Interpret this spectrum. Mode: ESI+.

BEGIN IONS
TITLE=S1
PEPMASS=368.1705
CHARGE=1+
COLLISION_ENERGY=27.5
192.1020 100 C11H14NO2+
206.0813 43 C11H12NO3+
368.1702 40 C18H26NO7+ (precursor)
191.0577 12 C10H9NO3+•
252.1230 10 C13H18NO4+
117.0548 5 C5H9O3+
350.1416 2
177.0781 2
END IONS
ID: Level 4: C18H26NO7+.

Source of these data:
Species named by the depositors: Coptis chinensis
Acquired on: Q Exactive
Title: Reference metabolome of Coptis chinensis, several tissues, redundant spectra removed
